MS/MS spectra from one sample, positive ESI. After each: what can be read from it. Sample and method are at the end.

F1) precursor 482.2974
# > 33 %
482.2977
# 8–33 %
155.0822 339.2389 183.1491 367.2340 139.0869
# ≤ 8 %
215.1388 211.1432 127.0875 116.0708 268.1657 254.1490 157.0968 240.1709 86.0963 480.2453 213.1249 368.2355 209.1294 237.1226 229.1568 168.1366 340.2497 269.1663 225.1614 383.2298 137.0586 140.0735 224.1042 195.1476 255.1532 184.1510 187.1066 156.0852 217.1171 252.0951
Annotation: Likely formula C23H39N5O6 ([M+H]+, ion C23H40N5O6+). Elutes at 2.5 min.
Peak formulas, by exact mass: m/z 482.2977 C23H40N5O6+ (precursor); m/z 383.2298 C18H31N4O5+; m/z 367.2340 C18H31N4O4+; m/z 339.2389 C17H31N4O3+; m/z 268.1657 C13H22N3O3+; m/z 254.1490 C12H20N3O3+; m/z 252.0951 C6H14N5O6+; m/z 240.1709 C12H22N3O2+; m/z 237.1226 C12H17N2O3+; m/z 225.1614 C12H21N2O2+; m/z 224.1042 C10H14N3O3+; m/z 215.1388 C10H19N2O3+; m/z 213.1249 C10H17N2O3+; m/z 209.1294 C11H17N2O2+; m/z 183.1491 C10H19N2O+; m/z 157.0968 C7H13N2O2+; m/z 155.0822 C7H11N2O2+; m/z 139.0869 C7H11N2O+; m/z 127.0875 C6H11N2O+; m/z 116.0708 C5H10NO2+; m/z 86.0963 C5H12N+

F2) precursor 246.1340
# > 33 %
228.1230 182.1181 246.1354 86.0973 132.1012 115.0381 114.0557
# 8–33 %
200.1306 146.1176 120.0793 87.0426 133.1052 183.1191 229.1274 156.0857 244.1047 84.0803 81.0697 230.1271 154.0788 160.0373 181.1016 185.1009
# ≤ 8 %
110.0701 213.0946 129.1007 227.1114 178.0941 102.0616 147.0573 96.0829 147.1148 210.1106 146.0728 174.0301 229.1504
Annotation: Likely formula C11H19NO5 ([M+H]+, ion C11H20NO5+). Elutes at 2.7 min.
Possible structures for C11H19NO5 [M+H]+ (probability): 2-(4-carboxybutanoylamino)-3-methylpentanoic acid, CCC(C)C(NC(=O)CCCC(=O)O)C(=O)O 0.10; 2-(4-carboxybutanoylamino)-4-methylpentanoic acid, CC(C)CC(NC(=O)CCCC(=O)O)C(=O)O 0.06; something else 0.84
Peak formulas, by exact mass: m/z 246.1354 C11H20NO5+ (precursor); m/z 228.1230 C11H18NO4+; m/z 182.1181 C10H16NO2+; m/z 146.1176 C7H16NO2+; m/z 132.1012 C6H14NO2+; m/z 115.0381 C5H7O3+; m/z 114.0557 C5H8NO2+; m/z 86.0973 C5H12N+; m/z 84.0803 C5H10N+; m/z 81.0697 C6H9+

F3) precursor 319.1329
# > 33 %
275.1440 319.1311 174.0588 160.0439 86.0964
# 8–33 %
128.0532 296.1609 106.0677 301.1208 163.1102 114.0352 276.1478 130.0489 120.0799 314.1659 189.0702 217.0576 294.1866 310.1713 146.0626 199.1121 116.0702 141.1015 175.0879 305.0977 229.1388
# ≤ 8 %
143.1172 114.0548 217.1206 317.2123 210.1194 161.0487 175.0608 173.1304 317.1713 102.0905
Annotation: Likely formula C13H22N2O5S ([M+H]+, ion C13H23N2O5S+). Elutes at 2.7 min.
Peak formulas, by exact mass: m/z 319.1311 C13H23N2O5S+ (precursor); m/z 301.1208 C13H21N2O4S+; m/z 275.1440 C12H23N2O3S+; m/z 189.0702 C7H13N2O2S+; m/z 175.0879 C10H11N2O+; m/z 174.0588 C7H12NO2S+; m/z 160.0439 C6H10NO2S+; m/z 146.0626 C6H12NOS+; m/z 143.1172 C7H15N2O+; m/z 141.1015 C7H13N2O+; m/z 130.0489 C5H8NO3+; m/z 128.0532 C6H10NS+; m/z 120.0799 C8H10N+; m/z 116.0702 C5H10NO2+; m/z 114.0548 C5H8NO2+; m/z 106.0677 C4H12NS+; m/z 102.0905 C5H12NO+; m/z 86.0964 C5H12N+

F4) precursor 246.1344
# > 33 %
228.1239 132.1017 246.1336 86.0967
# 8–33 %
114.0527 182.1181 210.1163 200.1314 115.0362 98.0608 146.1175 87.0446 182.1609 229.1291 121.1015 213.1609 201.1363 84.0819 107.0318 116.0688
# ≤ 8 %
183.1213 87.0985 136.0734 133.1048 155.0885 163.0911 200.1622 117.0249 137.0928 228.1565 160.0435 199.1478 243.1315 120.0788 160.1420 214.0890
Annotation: Likely formula C11H19NO5 ([M+H]+, ion C11H20NO5+). Elutes at 2.7 min.
Possible structures for C11H19NO5 [M+H]+ (probability): 2-(4-carboxybutanoylamino)-3-methylpentanoic acid, CCC(C)C(NC(=O)CCCC(=O)O)C(=O)O 0.10; 2-(4-carboxybutanoylamino)-4-methylpentanoic acid, CC(C)CC(NC(=O)CCCC(=O)O)C(=O)O 0.06; something else 0.84
Peak formulas, by exact mass: m/z 246.1336 C11H20NO5+ (precursor); m/z 228.1239 C11H18NO4+; m/z 182.1181 C10H16NO2+; m/z 146.1175 C7H16NO2+; m/z 132.1017 C6H14NO2+; m/z 121.1015 C9H13+; m/z 98.0608 C5H8NO+; m/z 87.0446 C4H7O2+; m/z 86.0967 C5H12N+; m/z 84.0819 C5H10N+

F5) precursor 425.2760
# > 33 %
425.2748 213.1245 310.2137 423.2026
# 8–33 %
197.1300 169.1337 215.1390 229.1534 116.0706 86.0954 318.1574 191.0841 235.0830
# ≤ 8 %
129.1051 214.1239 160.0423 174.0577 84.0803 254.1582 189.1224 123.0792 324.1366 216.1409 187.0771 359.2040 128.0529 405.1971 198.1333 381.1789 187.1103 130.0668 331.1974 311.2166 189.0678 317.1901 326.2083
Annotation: Likely formula C21H36N4O5 ([M+H]+, ion C21H37N4O5+). Elutes at 2.7 min.
Peak formulas, by exact mass: m/z 425.2748 C21H37N4O5+ (precursor); m/z 331.1974 C14H27N4O5+; m/z 326.2083 C16H28N3O4+; m/z 310.2137 C16H28N3O3+; m/z 235.0830 C12H13NO4+•; m/z 229.1534 C11H21N2O3+; m/z 215.1390 C10H19N2O3+; m/z 214.1239 C14H16NO+; m/z 213.1245 C10H17N2O3+; m/z 197.1300 C10H17N2O2+; m/z 189.1224 C8H17N2O3+; m/z 169.1337 C9H17N2O+; m/z 116.0706 C5H10NO2+; m/z 84.0803 C5H10N+

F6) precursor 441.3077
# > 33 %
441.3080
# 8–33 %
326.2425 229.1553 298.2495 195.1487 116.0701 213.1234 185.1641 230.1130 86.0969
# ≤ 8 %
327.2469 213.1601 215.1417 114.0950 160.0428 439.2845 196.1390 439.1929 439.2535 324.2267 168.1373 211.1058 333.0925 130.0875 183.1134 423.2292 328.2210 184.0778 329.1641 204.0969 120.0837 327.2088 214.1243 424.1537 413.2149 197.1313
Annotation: Likely formula C22H40N4O5 ([M+H]+, ion C22H41N4O5+). Elutes at 2.8 min.
Peak formulas, by exact mass: m/z 441.3080 C22H41N4O5+ (precursor); m/z 327.2088 C20H27N2O2+; m/z 326.2425 C17H32N3O3+; m/z 324.2267 C17H30N3O3+; m/z 298.2495 C16H32N3O2+; m/z 230.1130 C9H16N3O4+; m/z 229.1553 C11H21N2O3+; m/z 213.1601 C11H21N2O2+; m/z 213.1234 C10H17N2O3+; m/z 204.0969 C7H14N3O4+; m/z 197.1313 C15H17+; m/z 195.1487 C11H19N2O+; m/z 185.1641 C10H21N2O+; m/z 183.1134 C9H15N2O2+; m/z 130.0875 C6H12NO2+; m/z 116.0701 C5H10NO2+; m/z 86.0969 C5H12N+

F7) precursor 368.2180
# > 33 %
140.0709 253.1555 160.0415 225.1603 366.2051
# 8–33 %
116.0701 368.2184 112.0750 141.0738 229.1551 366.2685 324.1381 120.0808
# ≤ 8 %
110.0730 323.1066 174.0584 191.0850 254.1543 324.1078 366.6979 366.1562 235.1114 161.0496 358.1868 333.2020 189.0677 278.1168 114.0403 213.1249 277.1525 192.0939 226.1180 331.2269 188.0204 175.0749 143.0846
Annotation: Likely formula C18H29N3O5 ([M+H]+, ion C18H30N3O5+). Likely class: Polypeptides. Elutes at 2.9 min.
Possible structures for C18H29N3O5 [M+H]+ (probability): CCC(C)C(NC(=O)C1CCCN1C(C)=O)C(=O)N1CCCC1C(=O)O (in silico) 0.06; CC(=O)N1CCCC1C(=O)NC(CC(C)C)C(=O)N1CCCC1C(=O)O (in silico) 0.05; something else 0.89
Peak formulas, by exact mass: m/z 368.2184 C18H30N3O5+ (precursor); m/z 254.1543 C17H20NO+; m/z 253.1555 C13H21N2O3+; m/z 235.1114 C17H15O+; m/z 229.1551 C11H21N2O3+; m/z 225.1603 C12H21N2O2+; m/z 191.0850 C15H11+; m/z 140.0709 C7H10NO2+; m/z 120.0808 C8H10N+; m/z 116.0701 C5H10NO2+; m/z 112.0750 C6H10NO+

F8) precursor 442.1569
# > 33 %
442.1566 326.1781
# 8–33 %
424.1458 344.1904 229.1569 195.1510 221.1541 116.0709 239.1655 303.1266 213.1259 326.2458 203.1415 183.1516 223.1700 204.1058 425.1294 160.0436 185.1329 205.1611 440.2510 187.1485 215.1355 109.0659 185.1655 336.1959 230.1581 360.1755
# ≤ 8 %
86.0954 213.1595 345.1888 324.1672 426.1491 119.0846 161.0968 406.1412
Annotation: Best formula C21H29N3O3S as [M+K]+; not identified further. Elutes at 2.9 min.
Peak formulas, by exact mass: m/z 442.1566 C21H29KN3O3S+ (precursor); m/z 425.1294 C21H26KN2O3S+; m/z 424.1458 C21H27KN3O2S+; m/z 360.1755 C19H26N3O2S+; m/z 344.1904 C20H28N2OS+•; m/z 336.1959 C20H29KN2+•; m/z 326.1781 C17H28NO3S+; m/z 303.1266 C18H20KN2+; m/z 239.1655 C14H23O3+; m/z 229.1569 C14H19N3+•; m/z 223.1700 C14H23O2+; m/z 221.1541 C14H21O2+; m/z 213.1595 C11H21N2O2+; m/z 213.1259 C10H22KO2+; m/z 204.1058 C9H18NO2S+; m/z 203.1415 C12H17N3+•; m/z 195.1510 C11H24K+; m/z 187.1485 C14H19+; m/z 185.1655 C10H21N2O+; m/z 185.1329 C14H17+; m/z 161.0968 C11H13O+; m/z 160.0436 C6H10NO2S+; m/z 119.0846 C9H11+; m/z 116.0709 C5H10NO2+; m/z 109.0659 C7H9O+

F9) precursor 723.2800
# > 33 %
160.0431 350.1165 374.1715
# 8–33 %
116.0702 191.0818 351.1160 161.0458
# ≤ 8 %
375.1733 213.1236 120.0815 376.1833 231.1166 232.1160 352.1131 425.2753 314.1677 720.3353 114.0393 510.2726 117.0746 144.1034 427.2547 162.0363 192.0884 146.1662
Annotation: Unassigned. Elutes at 3.0 min.

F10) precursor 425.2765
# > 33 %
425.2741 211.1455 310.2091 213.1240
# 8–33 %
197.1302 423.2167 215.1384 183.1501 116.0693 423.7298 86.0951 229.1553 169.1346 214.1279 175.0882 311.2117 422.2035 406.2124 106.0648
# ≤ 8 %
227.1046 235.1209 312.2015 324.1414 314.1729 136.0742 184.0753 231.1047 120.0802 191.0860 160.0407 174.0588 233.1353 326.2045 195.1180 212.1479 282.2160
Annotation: Likely formula C21H36N4O5 ([M+H]+, ion C21H37N4O5+). Elutes at 3.0 min.
Possible structures for C21H36N4O5 [M+H]+ (probability): CC(C)CC(N)C(=O)N1CCCC1C(=O)NC(C(=O)N1CCCC1C(=O)O)C(C)C (in silico) 0.07; CCC(C)C(N)C(=O)N1CCCC1C(=O)NC(C(=O)N1CCCC1C(=O)O)C(C)C (in silico) 0.05; something else 0.88
Peak formulas, by exact mass: m/z 425.2741 C21H37N4O5+ (precursor); m/z 314.1729 C14H24N3O5+; m/z 282.2160 C15H28N3O2+; m/z 235.1209 C13H17NO3+•; m/z 231.1047 C17H13N+•; m/z 229.1553 C11H21N2O3+; m/z 227.1046 C13H13N3O+•; m/z 215.1384 C10H19N2O3+; m/z 213.1240 C10H17N2O3+; m/z 211.1455 C11H19N2O2+; m/z 195.1180 C15H15+; m/z 191.0860 C15H11+; m/z 184.0753 C12H10NO+; m/z 183.1501 C10H19N2O+; m/z 169.1346 C9H17N2O+; m/z 120.0802 C8H10N+; m/z 106.0648 C7H8N+

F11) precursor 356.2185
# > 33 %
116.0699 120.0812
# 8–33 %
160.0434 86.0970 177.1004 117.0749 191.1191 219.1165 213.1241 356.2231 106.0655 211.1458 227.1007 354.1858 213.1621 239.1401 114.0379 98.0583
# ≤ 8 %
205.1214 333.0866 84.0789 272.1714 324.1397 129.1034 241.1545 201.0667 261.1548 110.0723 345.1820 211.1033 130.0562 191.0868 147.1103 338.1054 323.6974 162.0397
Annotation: Likely formula C17H29N3O5 ([M+H]+, ion C17H30N3O5+). Elutes at 3.1 min.
Peak formulas, by exact mass: m/z 241.1545 C12H21N2O3+; m/z 239.1401 C12H19N2O3+; m/z 213.1241 C10H17N2O3+; m/z 191.1191 C11H15N2O+; m/z 191.0868 C15H11+; m/z 162.0397 C5H8NO5+; m/z 129.1034 C6H13N2O+; m/z 120.0812 C8H10N+; m/z 116.0699 C5H10NO2+; m/z 110.0723 C5H8N3+; m/z 106.0655 C7H8N+; m/z 86.0970 C5H12N+

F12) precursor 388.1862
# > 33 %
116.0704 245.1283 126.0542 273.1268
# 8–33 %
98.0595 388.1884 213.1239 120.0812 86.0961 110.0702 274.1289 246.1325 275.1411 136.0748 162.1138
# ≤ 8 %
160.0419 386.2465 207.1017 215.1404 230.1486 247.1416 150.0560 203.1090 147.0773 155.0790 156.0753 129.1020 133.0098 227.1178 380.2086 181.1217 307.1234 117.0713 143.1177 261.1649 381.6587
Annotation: Likely formula C20H25N3O5 ([M+H]+, ion C20H26N3O5+). Elutes at 3.1 min.
Possible structures for C20H25N3O5 [M+H]+ (probability): O=CN1CCCC1C(=O)NC(Cc1ccccc1)C(=O)N1CCCC1C(=O)O (in silico) 0.20; something else 0.80
Peak formulas, by exact mass: m/z 388.1884 C20H26N3O5+ (precursor); m/z 275.1411 C15H19N2O3+; m/z 273.1268 C18H15N3+•; m/z 245.1283 C14H17N2O2+; m/z 230.1486 C10H20N3O3+; m/z 227.1178 C14H15N2O+; m/z 215.1404 C10H19N2O3+; m/z 213.1239 C10H17N2O3+; m/z 207.1017 C12H15O3+; m/z 181.1217 C11H17O2+; m/z 150.0560 C8H8NO2+; m/z 147.0773 C5H11N2O3+; m/z 143.1177 C7H15N2O+; m/z 136.0748 C8H10NO+; m/z 129.1020 C6H13N2O+; m/z 126.0542 C6H8NO2+; m/z 120.0812 C8H10N+; m/z 116.0704 C5H10NO2+; m/z 98.0595 C5H8NO+; m/z 86.0961 C5H12N+

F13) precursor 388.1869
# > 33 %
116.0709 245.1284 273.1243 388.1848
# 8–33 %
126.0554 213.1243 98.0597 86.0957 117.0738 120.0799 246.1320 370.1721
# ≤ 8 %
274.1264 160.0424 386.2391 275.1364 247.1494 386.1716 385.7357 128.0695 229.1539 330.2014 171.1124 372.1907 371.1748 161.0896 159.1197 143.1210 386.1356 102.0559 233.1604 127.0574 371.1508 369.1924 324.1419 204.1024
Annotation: Likely formula C20H25N3O5 ([M+H]+, ion C20H26N3O5+). Likely class: Carboxylic acids and derivatives. Elutes at 3.1 min.
Possible structures for C20H25N3O5 [M+H]+ (probability): O=CN1CCCC1C(=O)NC(Cc1ccccc1)C(=O)N1CCCC1C(=O)O (in silico) 0.20; something else 0.80
Peak formulas, by exact mass: m/z 388.1848 C20H26N3O5+ (precursor); m/z 273.1243 C15H17N2O3+; m/z 247.1494 C19H19+; m/z 245.1284 C14H17N2O2+; m/z 213.1243 C10H17N2O3+; m/z 126.0554 C6H8NO2+; m/z 120.0799 C8H10N+; m/z 116.0709 C5H10NO2+; m/z 98.0597 C5H8NO+; m/z 86.0957 C5H12N+

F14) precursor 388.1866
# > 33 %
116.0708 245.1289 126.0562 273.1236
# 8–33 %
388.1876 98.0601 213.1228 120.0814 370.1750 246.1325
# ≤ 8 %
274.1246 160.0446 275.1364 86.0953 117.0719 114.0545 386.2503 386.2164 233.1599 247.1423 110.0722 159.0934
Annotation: Likely formula C20H25N3O5 ([M+H]+, ion C20H26N3O5+). Elutes at 3.1 min.
Possible structures for C20H25N3O5 [M+H]+ (probability): O=CN1CCCC1C(=O)NC(Cc1ccccc1)C(=O)N1CCCC1C(=O)O (in silico) 0.20; something else 0.80
Peak formulas, by exact mass: m/z 388.1876 C20H26N3O5+ (precursor); m/z 370.1750 C20H24N3O4+; m/z 273.1236 C15H17N2O3+; m/z 245.1289 C14H17N2O2+; m/z 213.1228 C10H17N2O3+; m/z 120.0814 C8H10N+; m/z 116.0708 C5H10NO2+; m/z 98.0601 C5H8NO+

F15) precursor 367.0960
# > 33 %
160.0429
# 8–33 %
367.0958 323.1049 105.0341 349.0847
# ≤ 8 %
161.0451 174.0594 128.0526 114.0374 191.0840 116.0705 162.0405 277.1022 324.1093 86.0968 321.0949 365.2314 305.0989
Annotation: Likely formula C16H18N2O6S ([M+H]+, ion C16H19N2O6S+). Elutes at 3.2 min.
Possible structures for C16H18N2O6S [M+H]+ (probability): CC1(C)SC(C(NC(=O)C(=O)c2ccccc2)C(=O)O)NC1C(=O)O (in silico) 0.15; CC1(C)SC(C(=O)C(NC(=O)c2ccccc2)C(=O)O)NC1C(=O)O (in silico) 0.06; something else 0.79
Peak formulas, by exact mass: m/z 367.0958 C16H19N2O6S+ (precursor); m/z 349.0847 C16H17N2O5S+; m/z 323.1049 C15H19N2O4S+; m/z 174.0594 C7H12NO2S+; m/z 160.0429 C6H10NO2S+; m/z 128.0526 C6H10NS+; m/z 116.0705 C5H10NO2+; m/z 114.0374 C5H8NS+; m/z 105.0341 C7H5O+

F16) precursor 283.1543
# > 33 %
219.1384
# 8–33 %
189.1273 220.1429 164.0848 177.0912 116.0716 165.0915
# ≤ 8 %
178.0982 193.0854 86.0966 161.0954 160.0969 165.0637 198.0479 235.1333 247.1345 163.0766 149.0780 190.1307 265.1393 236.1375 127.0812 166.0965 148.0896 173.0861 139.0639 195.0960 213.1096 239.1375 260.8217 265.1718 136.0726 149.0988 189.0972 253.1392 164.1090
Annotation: Likely formula C15H22O5 ([M+H]+, ion C15H23O5+). Elutes at 3.2 min.
Peak formulas, by exact mass: m/z 247.1345 C15H19O3+; m/z 235.1333 C14H19O3+; m/z 219.1384 C14H19O2+; m/z 193.0854 C11H13O3+; m/z 189.1273 C13H17O+; m/z 177.0912 C11H13O2+; m/z 165.0915 C10H13O2+; m/z 163.0766 C10H11O2+; m/z 161.0954 C11H13O+

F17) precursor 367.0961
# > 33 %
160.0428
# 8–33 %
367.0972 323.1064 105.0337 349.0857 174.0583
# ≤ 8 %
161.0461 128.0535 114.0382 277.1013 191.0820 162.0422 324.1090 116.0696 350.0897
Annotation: Likely formula C16H18N2O6S ([M+H]+, ion C16H19N2O6S+). Elutes at 3.2 min.
Possible structures for C16H18N2O6S [M+H]+ (probability): CC1(C)SC(C(NC(=O)C(=O)c2ccccc2)C(=O)O)NC1C(=O)O (in silico) 0.15; CC1(C)SC(C(=O)C(NC(=O)c2ccccc2)C(=O)O)NC1C(=O)O (in silico) 0.06; something else 0.79
Peak formulas, by exact mass: m/z 367.0972 C16H19N2O6S+ (precursor); m/z 349.0857 C16H17N2O5S+; m/z 323.1064 C15H19N2O4S+; m/z 174.0583 C7H12NO2S+; m/z 160.0428 C6H10NO2S+; m/z 128.0535 C6H10NS+; m/z 114.0382 C5H8NS+; m/z 105.0337 C7H5O+

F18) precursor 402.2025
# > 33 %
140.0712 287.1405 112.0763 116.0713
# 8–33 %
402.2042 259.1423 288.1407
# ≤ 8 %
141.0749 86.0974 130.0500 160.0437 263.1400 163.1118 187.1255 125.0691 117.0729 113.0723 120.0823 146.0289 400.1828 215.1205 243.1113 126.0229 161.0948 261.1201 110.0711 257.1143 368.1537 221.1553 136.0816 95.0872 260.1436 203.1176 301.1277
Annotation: Likely formula C21H27N3O5 ([M+H]+, ion C21H28N3O5+). Elutes at 3.2 min.
Possible structures for C21H27N3O5 [M+H]+ (probability): CC(=O)N1CCCC1C(=O)NC(Cc1ccccc1)C(=O)N1CCCC1C(=O)O (in silico) 0.23; something else 0.77
Peak formulas, by exact mass: m/z 402.2042 C21H28N3O5+ (precursor); m/z 287.1405 C16H19N2O3+; m/z 140.0712 C7H10NO2+; m/z 130.0500 C5H8NO3+; m/z 116.0713 C5H10NO2+; m/z 112.0763 C6H10NO+; m/z 86.0974 C5H12N+

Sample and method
Source: Mus musculus
Mass spectrometer: maXis
Preparation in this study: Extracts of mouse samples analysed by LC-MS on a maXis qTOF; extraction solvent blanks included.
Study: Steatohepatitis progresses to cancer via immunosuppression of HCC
